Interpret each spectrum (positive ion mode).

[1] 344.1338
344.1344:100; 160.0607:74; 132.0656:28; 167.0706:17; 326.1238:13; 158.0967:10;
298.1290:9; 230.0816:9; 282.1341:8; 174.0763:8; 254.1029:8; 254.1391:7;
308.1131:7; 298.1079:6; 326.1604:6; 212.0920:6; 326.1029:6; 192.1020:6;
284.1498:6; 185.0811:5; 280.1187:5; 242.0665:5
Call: Ion C15H22NO8+, likely [M+H]+ of C15H21NO8; structure open. Eluted at 3.1 min.
Peaks: 344.1344: C15H22NO8+ precursor | 326.1238: C15H20NO7+ | 308.1131: C15H18NO6+ | 298.1290: C14H20NO6+ | 282.1341: C14H20NO5+ | 280.1187: C14H18NO5+ | 254.1391: C13H20NO4+ | 254.1029: C12H16NO5+ | 242.0665: C10H12NO6+ | 230.0816: C13H12NO3+ | 212.0920: C10H14NO4+ | 192.1020: C11H14NO2+ | 185.0811: C9H13O4+ | 174.0763: C7H12NO4+ | 167.0706: C9H11O3+ | 160.0607: C6H10NO4+ | 158.0967: C11H12N+ | 132.0656: C5H10NO3+

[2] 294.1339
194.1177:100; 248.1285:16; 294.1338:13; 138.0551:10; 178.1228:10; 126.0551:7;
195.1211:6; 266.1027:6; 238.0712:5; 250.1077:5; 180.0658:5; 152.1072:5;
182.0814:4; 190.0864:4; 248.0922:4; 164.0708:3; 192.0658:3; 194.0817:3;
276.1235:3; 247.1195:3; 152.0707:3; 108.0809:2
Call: Ion formula C15H20NO5+; adduct and structure open. Eluted at 3.6 min.
Peaks: 294.1338: C15H20NO5+ precursor | 266.1027: C13H16NO5+ | 250.1077: C13H16NO4+ | 248.1285: C14H18NO3+ | 238.0712: C11H12NO5+ | 194.1177: C11H16NO2+ | 182.0814: C9H12NO3+ | 180.0658: C9H10NO3+ | 178.1228: C11H16NO+ | 152.1072: C9H14NO+ | 138.0551: C7H8NO2+

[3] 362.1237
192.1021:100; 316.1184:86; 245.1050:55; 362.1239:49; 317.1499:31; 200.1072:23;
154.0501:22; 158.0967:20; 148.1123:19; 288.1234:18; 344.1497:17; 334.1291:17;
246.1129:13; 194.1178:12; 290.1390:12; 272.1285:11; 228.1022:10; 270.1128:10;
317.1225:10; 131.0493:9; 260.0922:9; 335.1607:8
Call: Ion C18H20NO7+, likely [M+H]+ of C18H19NO7; structure open. Eluted at 3.5 min.
Peaks: 362.1239: C18H20NO7+ precursor | 334.1291: C17H20NO6+ | 316.1184: C17H18NO5+ | 290.1390: C16H20NO4+ | 288.1234: C16H18NO4+ | 272.1285: C16H18NO3+ | 270.1128: C16H16NO3+ | 260.0922: C14H14NO4+ | 246.1129: C14H16NO3+ | 245.1050: C14H15NO3+• | 228.1022: C14H14NO2+ | 200.1072: C13H14NO+ | 194.1178: C11H16NO2+ | 192.1021: C11H14NO2+ | 158.0967: C11H12N+ | 154.0501: C7H8NO3+ | 148.1123: C10H14N+ | 131.0493: C9H7O+

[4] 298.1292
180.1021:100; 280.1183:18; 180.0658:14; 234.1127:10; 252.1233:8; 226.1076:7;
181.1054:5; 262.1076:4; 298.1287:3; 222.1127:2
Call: Ion C14H20NO6+, likely [M+H]+ of C14H19NO6; structure open. Eluted at 3.1 min.
Peaks: 298.1287: C14H20NO6+ precursor | 280.1183: C14H18NO5+ | 252.1233: C13H18NO4+ | 234.1127: C13H16NO3+ | 226.1076: C11H16NO4+ | 180.1021: C10H14NO2+ | 180.0658: C9H10NO3+

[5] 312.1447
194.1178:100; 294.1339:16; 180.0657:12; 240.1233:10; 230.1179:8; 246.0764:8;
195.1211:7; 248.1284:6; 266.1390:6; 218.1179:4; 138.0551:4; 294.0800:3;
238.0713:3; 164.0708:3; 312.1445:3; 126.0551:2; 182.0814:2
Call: Ion C15H22NO6+, likely [M+H]+ of C15H21NO6; structure open. Eluted at 3.6 min.
Peaks: 312.1445: C15H22NO6+ precursor | 294.1339: C15H20NO5+ | 266.1390: C14H20NO4+ | 248.1284: C14H18NO3+ | 246.0764: C13H12NO4+ | 240.1233: C12H18NO4+ | 230.1179: C14H16NO2+ | 218.1179: C13H16NO2+ | 194.1178: C11H16NO2+ | 180.0657: C9H10NO3+

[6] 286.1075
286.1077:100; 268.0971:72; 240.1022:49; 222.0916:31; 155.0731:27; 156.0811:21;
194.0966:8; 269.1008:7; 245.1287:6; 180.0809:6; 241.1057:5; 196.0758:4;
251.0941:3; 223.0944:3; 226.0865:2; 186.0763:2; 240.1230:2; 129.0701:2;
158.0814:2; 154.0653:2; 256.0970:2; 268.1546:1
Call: Ion formula C16H16NO4+; adduct and structure open. Eluted at 3.6 min.
Peaks: 286.1077: C16H16NO4+ precursor | 268.0971: C16H14NO3+ | 240.1022: C15H14NO2+ | 222.0916: C15H12NO+ | 196.0758: C13H10NO+ | 194.0966: C14H12N+ | 180.0809: C13H10N+ | 156.0811: C11H10N+ | 155.0731: C11H9N+•

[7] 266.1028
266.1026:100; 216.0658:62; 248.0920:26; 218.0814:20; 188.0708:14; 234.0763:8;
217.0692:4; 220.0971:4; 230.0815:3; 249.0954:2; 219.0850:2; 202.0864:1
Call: Ion C13H16NO5+, likely [M+H]+ of C13H15NO5; structure open. Eluted at 3.3 min.
Structure candidates for C13H15NO5 [M+H]+, most likely first: COC1=C(C)C(=O)C2=C(C1=O)C(CO)N(C=O)CC2 0.26 | COC1=C(C)C(=O)c2c(c(CO)c(CO)n2C)C1=O 0.07 | something else 0.67
Peaks: 266.1026: C13H16NO5+ precursor | 248.0920: C13H14NO4+ | 234.0763: C12H12NO4+ | 230.0815: C13H12NO3+ | 220.0971: C12H14NO3+ | 218.0814: C12H12NO3+ | 216.0658: C12H10NO3+ | 188.0708: C11H10NO2+

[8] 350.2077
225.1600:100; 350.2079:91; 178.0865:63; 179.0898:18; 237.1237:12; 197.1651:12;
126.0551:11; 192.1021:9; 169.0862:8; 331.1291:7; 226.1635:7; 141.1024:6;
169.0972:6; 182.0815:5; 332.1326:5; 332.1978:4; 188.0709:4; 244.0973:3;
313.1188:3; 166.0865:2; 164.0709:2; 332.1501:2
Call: Ion C18H28N3O4+, likely [M+H]+ of C18H27N3O4; structure open. Eluted at 3.6 min.
Peaks: 350.2079: C18H28N3O4+ precursor | 332.1978: C18H26N3O3+ | 237.1237: C12H17N2O3+ | 225.1600: C12H21N2O2+ | 197.1651: C11H21N2O+ | 192.1021: C11H14NO2+ | 182.0815: C9H12NO3+ | 178.0865: C10H12NO2+ | 169.0972: C8H13N2O2+ | 169.0862: C9H13O3+ | 141.1024: C7H13N2O+

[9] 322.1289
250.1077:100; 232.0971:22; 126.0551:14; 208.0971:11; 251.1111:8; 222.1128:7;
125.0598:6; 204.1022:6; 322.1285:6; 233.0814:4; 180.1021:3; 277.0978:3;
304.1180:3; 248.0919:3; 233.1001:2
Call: Ion C16H20NO6+, likely [M+H]+ of C16H19NO6; structure open. Eluted at 3.6 min.
Peaks: 322.1285: C16H20NO6+ precursor | 250.1077: C13H16NO4+ | 232.0971: C13H14NO3+ | 222.1128: C12H16NO3+ | 208.0971: C11H14NO3+ | 204.1022: C12H14NO2+ | 125.0598: C7H9O2+

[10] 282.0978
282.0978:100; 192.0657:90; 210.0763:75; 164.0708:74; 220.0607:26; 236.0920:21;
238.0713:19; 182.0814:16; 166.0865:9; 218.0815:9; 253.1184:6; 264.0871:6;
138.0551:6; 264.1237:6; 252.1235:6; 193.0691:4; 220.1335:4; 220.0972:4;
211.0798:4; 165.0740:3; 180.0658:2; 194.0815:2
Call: Ion C13H16NO6+, likely [M+H]+ of C13H15NO6; structure open. Eluted at 2.9 min.
Peaks: 282.0978: C13H16NO6+ precursor | 264.0871: C13H14NO5+ | 238.0713: C11H12NO5+ | 236.0920: C12H14NO4+ | 220.0972: C12H14NO3+ | 220.0607: C11H10NO4+ | 218.0815: C12H12NO3+ | 210.0763: C10H12NO4+ | 192.0657: C10H10NO3+ | 182.0814: C9H12NO3+ | 166.0865: C9H12NO2+ | 164.0708: C9H10NO2+ | 138.0551: C7H8NO2+

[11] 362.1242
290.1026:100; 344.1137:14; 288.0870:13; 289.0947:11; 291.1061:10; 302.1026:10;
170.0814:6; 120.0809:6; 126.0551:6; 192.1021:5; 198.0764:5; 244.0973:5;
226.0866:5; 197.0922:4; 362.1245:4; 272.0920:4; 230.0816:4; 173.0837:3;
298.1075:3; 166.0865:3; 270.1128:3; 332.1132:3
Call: Ion C18H20NO7+, likely [M+H]+ of C18H19NO7; structure open. Eluted at 3.2 min.
Peaks: 362.1245: C18H20NO7+ precursor | 344.1137: C18H18NO6+ | 302.1026: C16H16NO5+ | 290.1026: C15H16NO5+ | 289.0947: C15H15NO5+• | 288.0870: C15H14NO5+ | 244.0973: C14H14NO3+ | 226.0866: C14H12NO2+ | 198.0764: C9H12NO4+ | 192.1021: C11H14NO2+ | 170.0814: C8H12NO3+ | 120.0809: C8H10N+

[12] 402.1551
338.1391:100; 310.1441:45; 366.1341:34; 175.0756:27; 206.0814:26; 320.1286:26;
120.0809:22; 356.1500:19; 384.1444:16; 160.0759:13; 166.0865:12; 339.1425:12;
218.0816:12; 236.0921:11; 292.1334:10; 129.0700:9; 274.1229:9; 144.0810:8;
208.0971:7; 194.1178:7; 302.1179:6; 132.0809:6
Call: Ion C21H24NO7+, likely [M+H]+ of C21H23NO7; structure open. Eluted at 3.2 min.
Peaks: 384.1444: C21H22NO6+ | 366.1341: C21H20NO5+ | 356.1500: C20H22NO5+ | 338.1391: C20H20NO4+ | 320.1286: C20H18NO3+ | 310.1441: C19H20NO3+ | 302.1179: C20H16NO2+ | 292.1334: C19H18NO2+ | 274.1229: C19H16NO+ | 236.0921: C12H14NO4+ | 218.0816: C12H12NO3+ | 208.0971: C11H14NO3+ | 206.0814: C11H12NO3+ | 194.1178: C11H16NO2+ | 175.0756: C11H11O2+ | 166.0865: C9H12NO2+ | 160.0759: C10H10NO+ | 144.0810: C10H10N+ | 132.0809: C9H10N+ | 129.0700: C10H9+ | 120.0809: C8H10N+

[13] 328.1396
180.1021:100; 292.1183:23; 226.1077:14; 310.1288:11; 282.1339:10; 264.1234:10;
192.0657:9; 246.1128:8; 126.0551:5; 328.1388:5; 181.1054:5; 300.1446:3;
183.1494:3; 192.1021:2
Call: Tentative composition C15H22NO7+. Eluted at 3.1 min.
Structure candidates for C15H21NO7 [M+H]+, most likely first: CC(=CC1OC(=O)C(C)C1O)C1CNC(C(=O)O)C1CC(=O)O 0.13 | something else 0.87
Peaks: 328.1388: C15H22NO7+ precursor | 310.1288: C15H20NO6+ | 292.1183: C15H18NO5+ | 282.1339: C14H20NO5+ | 264.1234: C14H18NO4+ | 246.1128: C14H16NO3+ | 226.1077: C11H16NO4+ | 192.0657: C10H10NO3+ | 180.1021: C10H14NO2+

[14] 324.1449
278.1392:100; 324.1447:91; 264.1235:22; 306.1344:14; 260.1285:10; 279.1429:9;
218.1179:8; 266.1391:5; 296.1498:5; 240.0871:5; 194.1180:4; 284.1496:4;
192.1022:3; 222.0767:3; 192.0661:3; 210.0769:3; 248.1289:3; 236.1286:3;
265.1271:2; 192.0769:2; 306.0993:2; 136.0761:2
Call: Ion C16H22NO6+, likely [M+H]+ of C16H21NO6; structure open. Eluted at 3.3 min.
Peaks: 324.1447: C16H22NO6+ precursor | 306.1344: C16H20NO5+ | 296.1498: C15H22NO5+ | 278.1392: C15H20NO4+ | 266.1391: C14H20NO4+ | 264.1235: C14H18NO4+ | 260.1285: C15H18NO3+ | 240.0871: C11H14NO5+ | 218.1179: C13H16NO2+

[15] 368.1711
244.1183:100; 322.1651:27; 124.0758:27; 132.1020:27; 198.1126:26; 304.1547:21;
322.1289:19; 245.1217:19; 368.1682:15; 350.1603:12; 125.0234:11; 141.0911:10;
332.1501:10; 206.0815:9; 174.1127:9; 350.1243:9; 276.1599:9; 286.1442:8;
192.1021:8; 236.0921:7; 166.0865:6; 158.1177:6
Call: Ion C18H26NO7+, likely [M+H]+ of C18H25NO7; structure open. Eluted at 3.0 min.
Peaks: 368.1682: C18H26NO7+ precursor | 350.1603: C18H24NO6+ | 332.1501: C18H22NO5+ | 322.1651: C17H24NO5+ | 322.1289: C16H20NO6+ | 304.1547: C17H22NO4+ | 286.1442: C17H20NO3+ | 276.1599: C16H22NO3+ | 244.1183: C11H18NO5+ | 236.0921: C12H14NO4+ | 206.0815: C11H12NO3+ | 198.1126: C10H16NO3+ | 192.1021: C11H14NO2+ | 174.1127: C8H16NO3+ | 166.0865: C9H12NO2+ | 158.1177: C8H16NO2+ | 141.0911: C8H13O2+ | 132.1020: C6H14NO2+ | 125.0234: C6H5O3+ | 124.0758: C7H10NO+

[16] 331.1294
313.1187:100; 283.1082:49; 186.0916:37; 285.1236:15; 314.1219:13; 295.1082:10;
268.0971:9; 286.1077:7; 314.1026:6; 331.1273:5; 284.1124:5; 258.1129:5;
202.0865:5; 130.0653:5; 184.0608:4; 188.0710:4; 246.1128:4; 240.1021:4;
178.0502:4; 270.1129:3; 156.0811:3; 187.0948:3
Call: Ion C17H19N2O5+, likely [M+H]+ of C17H18N2O5; structure open. Eluted at 3.5 min.
Peaks: 331.1273: C17H19N2O5+ precursor | 314.1026: C17H16NO5+ | 313.1187: C17H17N2O4+ | 295.1082: C17H15N2O3+ | 286.1077: C16H16NO4+ | 285.1236: C16H17N2O3+ | 283.1082: C16H15N2O3+ | 268.0971: C16H14NO3+ | 258.1129: C15H16NO3+ | 202.0865: C12H12NO2+ | 188.0710: C11H10NO2+ | 186.0916: C12H12NO+ | 184.0608: C8H10NO4+ | 130.0653: C9H8N+

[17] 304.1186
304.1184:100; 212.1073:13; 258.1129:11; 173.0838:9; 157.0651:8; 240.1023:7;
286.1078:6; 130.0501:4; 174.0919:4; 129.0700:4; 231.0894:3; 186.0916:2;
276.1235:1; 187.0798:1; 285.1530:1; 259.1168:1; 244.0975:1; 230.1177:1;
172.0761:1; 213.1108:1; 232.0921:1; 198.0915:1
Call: Tentative composition C16H18NO5+. Eluted at 3.4 min.
Peaks: 304.1184: C16H18NO5+ precursor | 286.1078: C16H16NO4+ | 276.1235: C15H18NO4+ | 258.1129: C15H16NO3+ | 244.0975: C14H14NO3+ | 240.1023: C15H14NO2+ | 231.0894: C13H13NO3+• | 230.1177: C14H16NO2+ | 212.1073: C14H14NO+ | 198.0915: C13H12NO+ | 186.0916: C12H12NO+ | 174.0919: C11H12NO+ | 173.0838: C11H11NO+• | 172.0761: C11H10NO+ | 157.0651: C11H9O+ | 130.0501: C5H8NO3+ | 129.0700: C10H9+

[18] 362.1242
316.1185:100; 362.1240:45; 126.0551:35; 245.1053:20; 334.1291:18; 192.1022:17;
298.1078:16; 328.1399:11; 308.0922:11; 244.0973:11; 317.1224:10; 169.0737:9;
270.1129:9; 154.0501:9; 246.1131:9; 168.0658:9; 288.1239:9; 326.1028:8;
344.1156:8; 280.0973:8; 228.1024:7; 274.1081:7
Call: Ion C18H20NO7+, likely [M+H]+ of C18H19NO7; structure open. Eluted at 3.4 min.
Peaks: 362.1240: C18H20NO7+ precursor | 334.1291: C17H20NO6+ | 326.1028: C18H16NO5+ | 316.1185: C17H18NO5+ | 308.0922: C18H14NO4+ | 298.1078: C17H16NO4+ | 288.1239: C16H18NO4+ | 280.0973: C17H14NO3+ | 274.1081: C15H16NO4+ | 270.1129: C16H16NO3+ | 246.1131: C14H16NO3+ | 245.1053: C14H15NO3+• | 244.0973: C14H14NO3+ | 228.1024: C14H14NO2+ | 192.1022: C11H14NO2+ | 168.0658: C8H10NO3+ | 154.0501: C7H8NO3+

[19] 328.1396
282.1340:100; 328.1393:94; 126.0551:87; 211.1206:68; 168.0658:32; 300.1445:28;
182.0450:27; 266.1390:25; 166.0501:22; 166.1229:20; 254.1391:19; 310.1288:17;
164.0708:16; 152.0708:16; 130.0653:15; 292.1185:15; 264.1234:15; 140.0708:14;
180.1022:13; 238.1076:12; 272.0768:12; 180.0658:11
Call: Ion formula C15H22NO7+; adduct and structure open. Eluted at 3.3 min.
Peaks: 328.1393: C15H22NO7+ precursor | 310.1288: C15H20NO6+ | 300.1445: C14H22NO6+ | 292.1185: C15H18NO5+ | 282.1340: C14H20NO5+ | 272.0768: C11H14NO7+ | 266.1390: C14H20NO4+ | 264.1234: C14H18NO4+ | 254.1391: C13H20NO4+ | 238.1076: C12H16NO4+ | 211.1206: C11H17NO3+• | 182.0450: C8H8NO4+ | 180.1022: C10H14NO2+ | 180.0658: C9H10NO3+ | 168.0658: C8H10NO3+ | 166.1229: C10H16NO+ | 166.0501: C8H8NO3+ | 164.0708: C9H10NO2+ | 152.0708: C8H10NO2+ | 140.0708: C7H10NO2+ | 130.0653: C9H8N+

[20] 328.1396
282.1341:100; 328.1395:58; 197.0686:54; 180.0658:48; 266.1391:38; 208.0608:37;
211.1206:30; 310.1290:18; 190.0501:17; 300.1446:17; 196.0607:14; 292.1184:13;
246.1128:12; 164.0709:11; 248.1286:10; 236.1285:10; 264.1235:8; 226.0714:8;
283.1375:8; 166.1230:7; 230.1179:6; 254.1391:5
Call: Ion formula C15H22NO7+; adduct and structure open. Eluted at 3.4 min.
Peaks: 328.1395: C15H22NO7+ precursor | 310.1290: C15H20NO6+ | 300.1446: C14H22NO6+ | 292.1184: C15H18NO5+ | 282.1341: C14H20NO5+ | 266.1391: C14H20NO4+ | 264.1235: C14H18NO4+ | 254.1391: C13H20NO4+ | 248.1286: C14H18NO3+ | 246.1128: C14H16NO3+ | 236.1285: C13H18NO3+ | 230.1179: C14H16NO2+ | 226.0714: C10H12NO5+ | 211.1206: C11H17NO3+• | 208.0608: C10H10NO4+ | 197.0686: C9H11NO4+• | 196.0607: C9H10NO4+ | 180.0658: C9H10NO3+ | 166.1230: C10H16NO+ | 164.0709: C9H10NO2+

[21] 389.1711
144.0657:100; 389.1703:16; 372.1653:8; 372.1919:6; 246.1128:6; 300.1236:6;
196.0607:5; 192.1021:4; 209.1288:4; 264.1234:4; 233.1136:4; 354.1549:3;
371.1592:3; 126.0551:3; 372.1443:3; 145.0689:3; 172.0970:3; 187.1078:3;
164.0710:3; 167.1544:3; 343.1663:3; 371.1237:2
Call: Tentative composition C20H25N2O6+. Eluted at 2.9 min.
Peaks: 389.1703: C20H25N2O6+ precursor | 300.1236: C17H18NO4+ | 246.1128: C14H16NO3+ | 209.1288: C11H17N2O2+ | 196.0607: C9H10NO4+ | 192.1021: C11H14NO2+ | 144.0657: C6H10NO3+

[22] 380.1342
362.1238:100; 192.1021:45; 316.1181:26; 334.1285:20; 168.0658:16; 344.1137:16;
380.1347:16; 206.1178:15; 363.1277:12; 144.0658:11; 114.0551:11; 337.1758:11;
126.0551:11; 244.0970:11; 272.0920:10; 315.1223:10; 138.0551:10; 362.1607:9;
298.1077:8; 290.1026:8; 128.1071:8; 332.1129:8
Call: Ion formula C18H22NO8+; adduct and structure open. Eluted at 3.0 min.
Peaks: 380.1347: C18H22NO8+ precursor | 362.1238: C18H20NO7+ | 344.1137: C18H18NO6+ | 334.1285: C17H20NO6+ | 332.1129: C17H18NO6+ | 316.1181: C17H18NO5+ | 298.1077: C17H16NO4+ | 290.1026: C15H16NO5+ | 272.0920: C15H14NO4+ | 244.0970: C14H14NO3+ | 206.1178: C12H16NO2+ | 192.1021: C11H14NO2+ | 168.0658: C8H10NO3+ | 144.0658: C6H10NO3+ | 138.0551: C7H8NO2+ | 128.1071: C7H14NO+ | 114.0551: C5H8NO2+

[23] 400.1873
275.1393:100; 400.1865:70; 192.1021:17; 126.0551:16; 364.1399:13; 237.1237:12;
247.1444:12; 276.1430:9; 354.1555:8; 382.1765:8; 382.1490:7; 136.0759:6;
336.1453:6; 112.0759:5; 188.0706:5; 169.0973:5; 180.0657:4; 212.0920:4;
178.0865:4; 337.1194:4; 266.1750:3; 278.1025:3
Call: Ion formula C21H26N3O5+; adduct and structure open. Eluted at 3.0 min.
Peaks: 400.1865: C21H26N3O5+ precursor | 382.1765: C21H24N3O4+ | 337.1194: C19H17N2O4+ | 275.1393: C15H19N2O3+ | 247.1444: C14H19N2O2+ | 237.1237: C12H17N2O3+ | 212.0920: C10H14NO4+ | 192.1021: C11H14NO2+ | 188.0706: C11H10NO2+ | 180.0657: C9H10NO3+ | 178.0865: C10H12NO2+ | 169.0973: C8H13N2O2+ | 136.0759: C8H10NO+ | 112.0759: C6H10NO+

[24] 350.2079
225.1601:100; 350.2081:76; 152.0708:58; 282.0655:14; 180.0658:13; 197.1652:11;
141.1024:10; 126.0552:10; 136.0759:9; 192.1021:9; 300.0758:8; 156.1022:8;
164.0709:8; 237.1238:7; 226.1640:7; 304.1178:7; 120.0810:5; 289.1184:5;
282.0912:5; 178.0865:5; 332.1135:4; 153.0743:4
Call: Tentative composition C18H28N3O4+. Eluted at 3.5 min.
Peaks: 350.2081: C18H28N3O4+ precursor | 237.1238: C12H17N2O3+ | 225.1601: C12H21N2O2+ | 197.1652: C11H21N2O+ | 192.1021: C11H14NO2+ | 180.0658: C9H10NO3+ | 178.0865: C10H12NO2+ | 164.0709: C9H10NO2+ | 156.1022: C8H14NO2+ | 152.0708: C8H10NO2+ | 141.1024: C7H13N2O+ | 136.0759: C8H10NO+ | 120.0810: C8H10N+

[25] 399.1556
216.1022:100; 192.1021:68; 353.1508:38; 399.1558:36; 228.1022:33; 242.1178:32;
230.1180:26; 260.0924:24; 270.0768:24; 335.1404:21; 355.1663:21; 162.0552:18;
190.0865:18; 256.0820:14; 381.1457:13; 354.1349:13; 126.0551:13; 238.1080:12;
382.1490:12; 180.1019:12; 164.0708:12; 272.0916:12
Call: Ion C21H23N2O6+, likely [M+H]+ of C21H22N2O6; structure open. Eluted at 3.5 min.
Peaks: 399.1558: C21H23N2O6+ precursor | 381.1457: C21H21N2O5+ | 355.1663: C20H23N2O4+ | 354.1349: C20H20NO5+ | 353.1508: C20H21N2O4+ | 335.1404: C20H19N2O3+ | 272.0916: C15H14NO4+ | 270.0768: C15H12NO4+ | 260.0924: C14H14NO4+ | 256.0820: C11H14NO6+ | 242.1178: C15H16NO2+ | 238.1080: C12H16NO4+ | 230.1180: C14H16NO2+ | 228.1022: C14H14NO2+ | 216.1022: C13H14NO2+ | 192.1021: C11H14NO2+ | 190.0865: C11H12NO2+ | 180.1019: C10H14NO2+ | 164.0708: C9H10NO2+ | 162.0552: C9H8NO2+

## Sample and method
Organism or sample type: Herbiconiux sp. YR403
Acquired on: Q Exactive
Medium: R2A
Material: culture supernatant
Method: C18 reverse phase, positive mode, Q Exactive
Extract: methanol-water (1:1)
Strain: Herbiconiux sp. YR403
Data set: Populus trees 153 microbial isolates
MassIVE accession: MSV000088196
